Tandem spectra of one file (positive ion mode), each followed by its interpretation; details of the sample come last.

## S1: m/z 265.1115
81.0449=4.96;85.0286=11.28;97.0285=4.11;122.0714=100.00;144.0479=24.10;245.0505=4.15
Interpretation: The ion is C12H17N4OS+. Likely class: Diazines. Observed at 0.3 min.
Peak assignments: 81.0449: C4H5N2+; 122.0714: C6H8N3+; 144.0479: C6H10NOS+

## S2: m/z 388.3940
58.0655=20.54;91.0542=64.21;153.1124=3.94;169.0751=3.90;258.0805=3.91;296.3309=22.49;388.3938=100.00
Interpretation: The ion is C27H50N+. Likely class: Benzene and substituted derivatives. Observed at 7.6 min.
Peak assignments: 58.0655: C3H8N+; 91.0542: C7H7+; 296.3309: C20H42N+; 388.3938: precursor

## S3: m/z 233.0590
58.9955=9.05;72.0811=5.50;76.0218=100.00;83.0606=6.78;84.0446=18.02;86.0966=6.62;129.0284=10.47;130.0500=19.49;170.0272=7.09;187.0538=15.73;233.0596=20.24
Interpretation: The ion is C8H13N2O4S+. Likely class: Carboxylic acids and derivatives. Observed at 0.3 min.
Peak assignments: 58.9955: C2H3S+; 72.0811: C4H10N+; 76.0218: C2H6NS+; 83.0606: C4H7N2+; 84.0446: C4H6NO+; 86.0966: C5H12N+; 130.0500: C5H8NO3+; 170.0272: C7H8NO2S+; 187.0538: C7H11N2O2S+; 233.0596: precursor

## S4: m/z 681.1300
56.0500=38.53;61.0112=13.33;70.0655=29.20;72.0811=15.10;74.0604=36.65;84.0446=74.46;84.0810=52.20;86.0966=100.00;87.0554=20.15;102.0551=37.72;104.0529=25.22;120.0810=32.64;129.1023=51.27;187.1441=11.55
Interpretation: Formula C21H32N2O21S ([M+H]+), rings plus double bonds: 7. No structure assigned. Observed at 4.2 min.
Peak assignments: 56.0500: C3H6N+; 61.0112: C2H5S+; 70.0655: C4H8N+; 72.0811: C4H10N+; 74.0604: C3H8NO+; 84.0446: C4H6NO+; 84.0810: C5H10N+; 86.0966: C5H12N+; 87.0554: C3H7N2O+; 102.0551: C4H8NO2+; 104.0529: C4H10NS+; 120.0810: C8H10N+; 129.1023: C6H13N2O+; 187.1441: C9H19N2O2+

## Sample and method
Organism: Mus musculus
Acquired on: Q Exactive
Method: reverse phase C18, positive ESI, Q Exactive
Extract: methanol-water (1:1)
Study: ABX 3D Mouse Plates 1-16
Tags: 3DMouse
